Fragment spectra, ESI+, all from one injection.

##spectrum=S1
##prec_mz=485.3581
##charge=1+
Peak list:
(84.082 : 4) "C5H10N+"
(95.082 : 6)
(102.091 : 91) "C5H12NO+"
(103.093 : 8)
(108.080 : 5) "C7H10N+"
(123.118 : 16) "C9H15+"
(128.107 : 13) "C7H14NO+"
(129.109 : 5)
(149.018 : 4) "C3H5N2O5+"
(161.095 : 5) "C11H13O+"
(177.052 : 5) "C5H9N2O5+"
(184.170 : 18) "C11H22NO+"
(185.168 : 5)
(237.028 : 4)
(240.135 : 4)
(279.042 : 9)
(302.195 : 36) "C15H28NO5+"
(303.199 : 16)
(307.084 : 4)
(343.002 : 4)
(384.278 : 4)
(394.875 : 5)
(412.108 : 4)
(415.902 : 4)
(424.308 : 4) "C24H42NO5+ loss of C2H7NO"
(425.309 : 6)
(467.105 : 4)
(485.360 : 100) "C26H49N2O6+ (precursor)"
END
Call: Likely formula C26H48N2O6 ([M+H]+, ion C26H49N2O6+). Eluted at 100 s.
Chance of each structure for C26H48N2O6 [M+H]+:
  CC1(C)CC(OC(=O)CCC(=O)OC2CC(C)(C)N(CCO)C(C)(C)C2)CC(C)(C)N1CCO: 0.52
  CCON1C(C)(C)CC(OC(=O)CCC(=O)OC2CC(C)(C)N(OCC)C(C)(C)C2)CC1(C)C: 0.04
  not listed: 0.44

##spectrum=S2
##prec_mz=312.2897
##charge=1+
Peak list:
(81.071 : 13) "C6H9+"
(83.084 : 15) "C6H11+"
(84.084 : 10)
(91.055 : 12) "C7H7+"
(93.074 : 15)
(95.085 : 34) "C7H11+"
(96.088 : 10)
(102.091 : 100) "C5H12NO+"
(109.099 : 11)
(111.078 : 10)
(114.862 : 12)
(115.039 : 20)
(119.085 : 18) "C9H11+"
(121.101 : 25) "C9H13+"
(123.085 : 12)
(123.118 : 37) "C9H15+"
(147.118 : 13) "C11H15+"
(151.111 : 12) "C10H15O+"
(163.145 : 11)
(165.139 : 14)
(173.004 : 10)
(184.169 : 12) "C11H22NO+"
(204.240 : 12)
(211.003 : 10)
(215.021 : 11)
(233.063 : 14)
(265.907 : 12)
(291.904 : 12)
END
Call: Ion formula C19H38NO2+; adduct and structure open. Eluted at 137 s.

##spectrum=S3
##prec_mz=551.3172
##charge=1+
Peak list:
(86.097 : 9) "C5H12N+"
(98.061 : 14) "C5H8NO+"
(101.071 : 10) "C4H9N2O+"
(115.086 : 7) "C5H11N2O+"
(116.067 : 7)
(126.055 : 13) "C6H8NO2+"
(183.150 : 49) "C10H19N2O+"
(195.113 : 17) "C10H15N2O2+"
(198.124 : 26) "C9H16N3O2+"
(199.128 : 6)
(211.144 : 50) "C11H19N2O2+"
(212.144 : 14)
(226.119 : 95) "C10H16N3O3+"
(227.107 : 16) "C15H15O2+"
(295.177 : 10)
(305.158 : 10)
(308.199 : 7)
(323.170 : 41)
(324.161 : 11)
(325.226 : 9)
(341.181 : 58)
(342.186 : 15)
(408.257 : 10)
(436.254 : 25) "C21H34N5O5+"
(437.254 : 11)
(438.234 : 100) "C20H32N5O6+"
(439.237 : 27)
(551.317 : 22) "C26H43N6O7+ (precursor)"
END
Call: Likely formula C26H42N6O7 ([M+H]+, ion C26H43N6O7+). Likely class: Polypeptides. Eluted at 149 s.
Chance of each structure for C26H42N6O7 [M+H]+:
  CCC(C)C(N)C(=O)N1CCCC1C(=O)N1CCCC1C(=O)NC(CCC(N)=O)C(=O)N1CCCC1C(=O)O (in silico): 0.08
  CC(C)CC(N)C(=O)N1CCCC1C(=O)N1CCCC1C(=O)NC(CCC(N)=O)C(=O)N1CCCC1C(=O)O (in silico): 0.04
  not listed: 0.88

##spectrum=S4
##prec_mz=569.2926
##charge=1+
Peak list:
(84.044 : 35) "C4H6NO+"
(101.072 : 53) "C4H9N2O+"
(110.070 : 11)
(116.072 : 21) "C5H10NO2+"
(129.070 : 11) "C10H9+"
(130.069 : 13)
(171.078 : 16) "C7H11N2O3+"
(185.094 : 23)
(186.096 : 13)
(195.078 : 17) "C9H11N2O3+"
(196.143 : 26)
(197.132 : 19) "C15H17+"
(198.129 : 19) "C14H16N+"
(199.124 : 15) "C13H15N2+"
(213.087 : 45)
(214.159 : 13) "C15H20N+"
(226.118 : 39) "C10H16N3O3+"
(227.134 : 19) "C6H19N4O5+"
(230.111 : 33)
(281.131 : 30)
(323.130 : 43) "C9H19N6O7+"
(341.145 : 100)
(342.148 : 33)
(426.229 : 16)
(430.195 : 11)
(448.907 : 11)
(454.229 : 46) "C20H32N5O7+"
(455.233 : 14)
END
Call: Likely formula C25H40N6O9 ([M+H]+, ion C25H41N6O9+). Eluted at 172 s.
Chance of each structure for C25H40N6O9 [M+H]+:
  CCC(C)C(NC(=O)C(CCC(N)=O)NC(=O)C1CCCN1C(=O)C(N)CC(=O)O)C(=O)N1CCCC1C(=O)O (in silico): 0.11
  CC(C)CC(NC(=O)C(CCC(N)=O)NC(=O)C1CCCN1C(=O)C(N)CC(=O)O)C(=O)N1CCCC1C(=O)O (in silico): 0.07
  not listed: 0.82

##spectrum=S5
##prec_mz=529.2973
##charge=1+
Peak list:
(86.093 : 11)
(96.047 : 10)
(167.083 : 11) "C8H11N2O2+"
(173.129 : 11) "C8H17N2O2+"
(183.148 : 41)
(184.109 : 16) "C8H14N3O2+"
(184.151 : 19)
(195.077 : 29) "C9H11N2O3+"
(201.123 : 15) "C9H17N2O3+"
(205.117 : 28)
(211.144 : 37) "C11H19N2O2+"
(212.103 : 28) "C9H14N3O3+"
(220.144 : 23) "C12H18N3O+"
(266.151 : 51) "C13H20N3O3+"
(267.153 : 11)
(280.173 : 10) "C19H22NO+"
(298.178 : 11) "C14H24N3O4+"
(307.177 : 19)
(308.161 : 100) "C15H22N3O4+"
(309.166 : 12)
(325.185 : 44)
(326.187 : 12)
(377.180 : 10) "C13H25N6O7+"
(381.173 : 13) "C12H25N6O8+"
(395.190 : 13)
(415.257 : 10) "C19H35N4O6+"
(494.261 : 14) "C23H36N5O7+ loss of H2O + NH3"
(529.293 : 13)
END
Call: Likely formula C23H40N6O8 ([M+H]+, ion C23H41N6O8+). Likely class: Carboxylic acids and derivatives. Eluted at 173 s.

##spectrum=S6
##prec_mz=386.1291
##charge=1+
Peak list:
(92.050 : 3) "C6H6N+"
(106.065 : 6) "C7H8N+"
(107.067 : 5)
(108.043 : 7)
(125.057 : 6)
(133.074 : 4)
(156.011 : 7)
(173.061 : 4)
(186.065 : 3)
(202.097 : 7) "C11H12N3O+"
(215.093 : 13) "C11H11N4O+"
(216.098 : 5)
(217.108 : 3)
(229.110 : 100)
(230.116 : 60)
(231.125 : 37) "C12H15N4O+"
(232.126 : 6)
(245.101 : 4)
(293.071 : 11) "C12H13N4O3S+ loss of C6H7N"
(305.129 : 3)
(320.150 : 10)
(386.128 : 40) "C18H20N5O3S+ (precursor)"
END
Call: Level 3: related to the [M+H]+ ion of Sulfapyrazole, Cc1cc(NS(=O)(=O)c2ccc(N)cc2)n(-c2ccccc2)n1, with +C2H3NO (+57.0215 Da). Formula C18H19N5O3S, [M+H]+. Treat the relationship as a lead only. Eluted at 323 s.

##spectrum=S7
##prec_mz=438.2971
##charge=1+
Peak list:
(77.083 : 5)
(89.064 : 5)
(107.094 : 7)
(111.114 : 5)
(112.120 : 6)
(124.996 : 5)
(135.084 : 6)
(140.959 : 5) "CH2O6P+"
(142.942 : 5)
(155.006 : 8)
(165.167 : 5)
(177.168 : 5)
(184.214 : 6)
(191.024 : 5)
(264.327 : 5)
(266.284 : 100) "C18H36N+"
(267.287 : 47)
(275.235 : 5) "C19H31O+"
(284.294 : 32) "C18H38NO+"
(285.301 : 7)
(302.033 : 6)
(339.151 : 5)
(342.237 : 6)
(364.262 : 13) "C18H39NO4P+ loss of C3H6O2"
(371.162 : 5)
(407.797 : 5)
(420.287 : 11) "C21H43NO5P+ loss of H2O"
(438.298 : 11) "C21H45NO6P+ (precursor)"
END
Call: Ion formula C21H45NO6P+; adduct and structure open. Likely class: Glycerophospholipids. Eluted at 401 s.

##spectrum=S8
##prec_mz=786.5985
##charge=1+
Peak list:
(86.097 : 11) "C5H12N+"
(94.007 : 4)
(107.088 : 4)
(124.998 : 5)
(153.128 : 4)
(184.043 : 3)
(184.074 : 100) "C5H15NO4P+"
(184.105 : 6)
(185.073 : 8)
(185.125 : 4)
(207.930 : 4)
(230.977 : 3)
(263.240 : 8) "C18H31O+"
(266.141 : 5) "C14H20NO4+"
(312.163 : 3)
(315.163 : 3)
(350.275 : 4)
(490.995 : 3)
(507.284 : 4)
(520.329 : 3)
(534.751 : 3)
(587.745 : 3)
(590.611 : 3)
(603.535 : 14) "C39H71O4+"
(604.528 : 4)
(683.605 : 3)
(688.671 : 3)
(786.604 : 6) "C44H85NO8P+ (precursor)"
END
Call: Level 3: PC 36:2 | C44H84NO8P | [M+H]+. Eluted at 440 s.

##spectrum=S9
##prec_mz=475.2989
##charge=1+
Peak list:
(95.084 : 10) "C7H11+"
(142.905 : 9)
(160.006 : 10)
(173.019 : 10)
(182.010 : 10)
(207.081 : 9) "C15H11O+"
(231.078 : 8) "C10H16O4P+"
(242.908 : 9)
(251.048 : 100)
(253.047 : 12)
(261.142 : 9)
(262.964 : 8)
(265.270 : 8)
(302.183 : 8)
(303.207 : 10) "C16H32O3P+"
(306.863 : 12)
(307.111 : 69) "C16H20O4P+"
(308.110 : 13)
(310.828 : 10)
(330.814 : 9)
(337.183 : 10)
(345.276 : 9)
(347.181 : 9) "C20H28O3P+"
(363.173 : 45) "C20H28O4P+"
(363.222 : 9)
(364.167 : 18)
(367.344 : 11)
(403.204 : 9) "C23H32O4P+ loss of C5H12"
END
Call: Ion formula C28H44O4P+; adduct and structure open. This ion alone may not settle the call. Eluted at 521 s.

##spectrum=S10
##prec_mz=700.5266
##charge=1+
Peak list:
(95.086 : 9) "C7H11+"
(97.067 : 4)
(97.100 : 5) "C7H13+"
(109.101 : 5) "C8H13+"
(121.104 : 4)
(123.118 : 5) "C9H15+"
(133.103 : 3)
(135.119 : 5) "C10H15+"
(149.133 : 3)
(175.144 : 4)
(184.073 : 31) "C5H15NO4P+"
(189.166 : 5) "C14H21+"
(263.233 : 3)
(266.284 : 10) "C18H36N+"
(267.291 : 5)
(279.268 : 9) "C19H35O+"
(280.273 : 6)
(306.278 : 3)
(337.273 : 100) "C21H37O3+"
(338.277 : 23)
(339.278 : 3)
(364.262 : 13)
(365.265 : 4)
(438.295 : 3)
(559.508 : 9) "C37H67O3+"
(560.517 : 4) "C33H71NO3P+"
END
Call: Ion formula C39H75NO7P+; adduct and structure open. Likely class: Glycerophospholipids. Eluted at 575 s.

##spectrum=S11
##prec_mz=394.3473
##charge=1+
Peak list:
(83.084 : 2) "C6H11+"
(92.879 : 2)
(106.062 : 2)
(116.985 : 2)
(134.097 : 32) "C9H12N+"
(135.100 : 2)
(136.103 : 2)
(147.112 : 2)
(148.115 : 2)
(154.991 : 2)
(158.077 : 2)
(184.074 : 5)
(210.132 : 2)
(223.065 : 2)
(231.973 : 2)
(236.922 : 2)
(239.231 : 2)
(252.155 : 2)
(264.263 : 2)
(291.256 : 2)
(295.232 : 2)
(322.251 : 3) "C23H32N+ loss of C5H12"
(323.264 : 9)
(323.300 : 2)
(336.263 : 2)
(352.153 : 2)
(355.258 : 3)
(394.347 : 100) "C28H44N+ (precursor)"
END
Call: Likely formula C28H43N ([M+H]+, ion C28H44N+). Likely class: Benzene and substituted derivatives. Eluted at 590 s.
Chance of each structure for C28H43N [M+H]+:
  DODPA, CC(C)(C)CC(C)(C)c1ccc(Nc2ccc(C(C)(C)CC(C)(C)C)cc2)cc1: 0.30
  CCC(C)CC(C)(C)c1ccc(Nc2ccc(C(C)(C)CC(C)(C)C)cc2)cc1: 0.07
  not listed: 0.63

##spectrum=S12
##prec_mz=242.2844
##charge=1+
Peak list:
(87.044 : 26)
(87.061 : 8)
(91.053 : 10)
(100.113 : 21) "C6H14N+"
(101.117 : 15)
(102.120 : 11)
(128.145 : 12) "C8H18N+"
(130.159 : 12) "C8H20N+"
(131.087 : 8)
(133.975 : 9)
(142.158 : 100) "C9H20N+"
(143.163 : 9)
(158.080 : 9)
(163.120 : 8)
(172.099 : 24)
(173.096 : 5)
(174.000 : 7)
(184.204 : 6)
(186.223 : 29) "C12H28N+ loss of C4H8"
(196.113 : 8)
(198.220 : 12) "C13H28N+ loss of C3H8"
(199.221 : 8)
(240.173 : 9)
(242.285 : 47) "C16H36N+ (precursor)"
END
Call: Ion formula C16H36N+; adduct and structure open. Likely class: Organonitrogen compounds. Eluted at 787 s.

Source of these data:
Sample origin: Homo sapiens
Instrument: maXis
Run details: material: breast milk; method: RPLC positive mode, maXis impact HD
Project: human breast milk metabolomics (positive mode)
